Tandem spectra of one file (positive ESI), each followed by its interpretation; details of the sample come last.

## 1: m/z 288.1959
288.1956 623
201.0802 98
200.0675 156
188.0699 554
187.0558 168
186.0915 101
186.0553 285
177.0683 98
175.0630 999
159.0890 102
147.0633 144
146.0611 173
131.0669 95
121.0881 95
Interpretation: The ion is C18H26NO2+. Class: Quinolines and derivatives. RT 12.1 min.
Fragment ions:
- 288.1956 C18H26NO2+ precursor
- 188.0699 C11H10NO2+
- 186.0915 C12H12NO+
- 146.0611 C9H8NO+

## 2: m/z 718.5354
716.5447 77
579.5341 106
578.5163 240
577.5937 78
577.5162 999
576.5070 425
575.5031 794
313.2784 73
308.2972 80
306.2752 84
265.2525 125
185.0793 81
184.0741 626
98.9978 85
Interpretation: The ion is C39H77NO8P+. Class: Glycerophospholipids. RT 8.9 min.
Fragment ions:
- 579.5341 C37H71O4+
- 578.5163 C36H68NO4+
- 577.5162 C37H69O4+
- 576.5070 C33H71NO4P+
- 575.5031 C37H67O4+
- 308.2972 C20H38NO+
- 265.2525 C18H33O+
- 184.0741 C5H15NO4P+

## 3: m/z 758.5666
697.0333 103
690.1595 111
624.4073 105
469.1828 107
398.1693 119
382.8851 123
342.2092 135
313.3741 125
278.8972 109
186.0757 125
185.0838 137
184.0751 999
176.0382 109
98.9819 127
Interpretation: phosphatidylcholine; PC 34:2; C42H80NO8P; [M+H]+. Sum composition; the individual chains are not resolved. RT 6.7 min.
Fragment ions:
- 342.2092 C21H28NO3+
- 186.0757 C8H12NO4+
- 184.0751 C12H10NO+

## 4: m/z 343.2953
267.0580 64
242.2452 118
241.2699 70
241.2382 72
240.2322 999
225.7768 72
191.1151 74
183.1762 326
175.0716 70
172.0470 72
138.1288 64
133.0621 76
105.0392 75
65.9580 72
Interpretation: The ion is C19H39N2O3+. Class: Carboxylic acids and derivatives. RT 5.5 min.
Fragment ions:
- 240.2322 C15H30NO+
- 138.1288 C9H16N+
- 133.0621 C4H9N2O3+

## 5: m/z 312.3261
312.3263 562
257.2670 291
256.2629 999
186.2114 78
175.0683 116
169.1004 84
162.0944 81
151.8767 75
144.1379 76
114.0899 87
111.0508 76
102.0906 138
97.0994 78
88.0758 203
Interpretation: Likely formula C20H41NO ([M+H]+, ion C20H42NO+). RT 9.3 min.
Candidates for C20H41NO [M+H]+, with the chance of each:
- N-butylhexadecanamide, CCCCCCCCCCCCCCCC(=O)NCCCC, p=0.15
- N-decyldecanamide, CCCCCCCCCCNC(=O)CCCCCCCCC, p=0.05
- other, p=0.80
Fragment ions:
- 312.3263 C20H42NO+ precursor
- 256.2629 C16H34NO+ loss of C4H8
- 144.1379 C8H18NO+
- 102.0906 C5H12NO+
- 88.0758 C4H10NO+

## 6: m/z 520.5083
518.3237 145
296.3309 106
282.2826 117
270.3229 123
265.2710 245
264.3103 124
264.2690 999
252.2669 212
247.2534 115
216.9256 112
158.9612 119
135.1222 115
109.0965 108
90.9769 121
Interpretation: Head-group and chain ions give ceramide: Cer 18:1;O2/16:0, C34H67NO3, [M+H-H2O]+. Double-bond positions are not determined. RT 12.6 min.
Fragment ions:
- 296.3309 C20H42N+
- 264.2690 C18H34N+
- 252.2669 C17H34N+

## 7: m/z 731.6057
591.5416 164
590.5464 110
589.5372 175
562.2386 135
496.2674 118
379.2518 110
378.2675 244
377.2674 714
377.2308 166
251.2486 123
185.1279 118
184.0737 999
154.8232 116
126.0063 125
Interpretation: Lipid: SM 36:1;O2 (C41H83N2O6P, [M+H]+). Sum composition; the individual chains are not resolved. RT 8.0 min.
Fragment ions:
- 591.5416 C37H71N2O3+
- 251.2486 C16H31N2+
- 185.1279 C9H17N2O2+
- 184.0737 C5H15NO4P+

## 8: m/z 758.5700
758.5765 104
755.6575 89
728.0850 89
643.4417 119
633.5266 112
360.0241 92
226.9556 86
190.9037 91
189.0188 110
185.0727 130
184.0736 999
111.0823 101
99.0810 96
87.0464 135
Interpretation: Lipid: PC 34:2 (C42H80NO8P, [M+H]+). Only the total of carbons and double bonds is known. RT 12.5 min.
Fragment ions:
- 758.5765 C42H81NO8P+ precursor
- 184.0736 C5H15NO4P+
- 99.0810 C6H11O+

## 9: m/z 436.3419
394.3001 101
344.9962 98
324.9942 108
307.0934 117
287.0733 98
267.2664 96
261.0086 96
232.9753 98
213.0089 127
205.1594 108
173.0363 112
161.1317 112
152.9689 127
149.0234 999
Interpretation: The ion is C26H46NO4+. Class: Benzene and substituted derivatives. RT 9.8 min.
Candidates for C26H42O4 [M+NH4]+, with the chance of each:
- Diisononyl phthalate, CC(C)CCCCCCOC(=O)c1ccccc1C(=O)OCCCCCCC(C)C, p=0.24
- Octyl decyl phthalate, CCCCCCCCCCOC(=O)c1ccccc1C(=O)OCCCCCCCC, p=0.08
- Dinonyl phthalate, CCCCCCCCCOC(=O)c1ccccc1C(=O)OCCCCCCCCC, p=0.08
- 2-(16-methylheptadecan-7-yloxycarbonyl)benzoic acid, CCCCCCC(CCCCCCCCC(C)C)OC(=O)c1ccccc1C(=O)O, p=0.04
- other, p=0.56
Fragment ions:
- 267.2664 C18H35O+
- 205.1594 C14H21O+
- 161.1317 C12H17+
- 149.0234 C8H5O3+

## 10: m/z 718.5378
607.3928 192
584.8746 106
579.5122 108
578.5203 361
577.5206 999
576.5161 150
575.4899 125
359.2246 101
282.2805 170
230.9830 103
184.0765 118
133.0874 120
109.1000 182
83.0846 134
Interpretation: The ion is C39H77NO8P+. Class: Glycerophospholipids. RT 13.1 min.
Fragment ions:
- 579.5122 C33H72O5P+
- 577.5206 C37H69O4+
- 282.2805 C18H36NO+
- 184.0765 C12H10NO+
- 109.1000 C8H13+
- 83.0846 C6H11+

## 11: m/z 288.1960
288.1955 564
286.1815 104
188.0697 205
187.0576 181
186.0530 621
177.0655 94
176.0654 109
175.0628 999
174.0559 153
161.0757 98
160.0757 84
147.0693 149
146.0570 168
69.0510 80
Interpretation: The ion is C18H26NO2+. Class: Quinolines and derivatives. RT 12.0 min.
Fragment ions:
- 288.1955 C18H26NO2+ precursor
- 188.0697 C11H10NO2+
- 174.0559 C10H8NO2+
- 160.0757 C10H10NO+

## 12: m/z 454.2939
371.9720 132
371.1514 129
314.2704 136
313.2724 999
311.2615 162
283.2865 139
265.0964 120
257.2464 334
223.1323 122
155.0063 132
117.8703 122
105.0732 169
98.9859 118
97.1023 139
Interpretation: Lipid: LPE 16:0 (C21H44NO7P, [M+H]+). Branching and the place of the chain on the backbone are not determined. RT 6.6 min.
Fragment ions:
- 314.2704 C18H36NO3+
- 313.2724 C19H37O3+
- 257.2464 C16H33O2+
- 223.1323 C13H19O3+
- 97.1023 C7H13+

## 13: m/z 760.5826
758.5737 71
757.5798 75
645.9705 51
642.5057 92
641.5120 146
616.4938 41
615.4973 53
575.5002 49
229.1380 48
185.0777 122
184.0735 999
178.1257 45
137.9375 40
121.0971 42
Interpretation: Lipid PC 34:1 (C42H82NO8P, [M+H]+); chains and positions are not fixed. RT 11.3 min.
Fragment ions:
- 615.4973 C39H67O5+
- 575.5002 C37H67O4+
- 184.0735 C5H15NO4P+

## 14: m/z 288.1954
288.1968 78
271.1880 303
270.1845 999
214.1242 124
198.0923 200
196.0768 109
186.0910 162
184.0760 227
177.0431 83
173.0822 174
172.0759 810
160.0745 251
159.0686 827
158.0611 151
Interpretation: The ion is C18H26NO2+. Class: Quinolines and derivatives. RT 4.5 min.
Fragment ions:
- 288.1968 C18H26NO2+ precursor
- 270.1845 C18H24NO+ loss of H2O
- 214.1242 C14H16NO+ loss of C4H10O
- 186.0910 C12H12NO+
- 172.0759 C11H10NO+
- 158.0611 C10H8NO+

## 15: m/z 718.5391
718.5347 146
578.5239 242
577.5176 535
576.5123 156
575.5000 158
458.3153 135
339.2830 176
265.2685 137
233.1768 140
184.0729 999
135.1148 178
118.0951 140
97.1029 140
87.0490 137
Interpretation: The ion is C39H77NO8P+. Class: Glycerophospholipids. RT 10.1 min.
Fragment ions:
- 718.5347 C39H77NO8P+ precursor
- 577.5176 C37H69O4+
- 576.5123 C33H71NO4P+
- 184.0729 C5H15NO4P+

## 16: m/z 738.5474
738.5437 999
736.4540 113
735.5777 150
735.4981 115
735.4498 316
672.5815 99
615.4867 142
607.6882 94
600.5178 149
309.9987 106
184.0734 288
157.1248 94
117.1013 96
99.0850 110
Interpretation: Level 3: PC O-34:5 | C42H76NO7P | [M+H]+. RT 10.7 min.
Fragment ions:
- 738.5437 C42H77NO7P+ precursor
- 184.0734 C5H15NO4P+

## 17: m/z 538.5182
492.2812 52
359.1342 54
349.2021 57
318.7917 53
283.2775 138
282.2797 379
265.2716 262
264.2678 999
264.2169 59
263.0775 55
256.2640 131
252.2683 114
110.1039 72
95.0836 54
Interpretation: Lipid: Cer 18:1;O2/16:0 (C34H67NO3, [M+H]+). Double-bond positions are not determined. RT 12.5 min.
Fragment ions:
- 282.2797 C18H36NO+
- 264.2678 C18H34N+
- 256.2640 C16H34NO+
- 252.2683 C17H34N+

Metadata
Study organism: Homo sapiens
MS platform: maXis
Preparation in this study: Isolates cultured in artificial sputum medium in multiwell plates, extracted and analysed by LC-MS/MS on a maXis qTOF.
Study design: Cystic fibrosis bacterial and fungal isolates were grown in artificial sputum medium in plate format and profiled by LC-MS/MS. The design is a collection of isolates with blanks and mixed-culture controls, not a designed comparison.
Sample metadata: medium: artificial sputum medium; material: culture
Project: CF Strains ASM Media
Tags: Cystic Fibrosis, isolates, pathogen
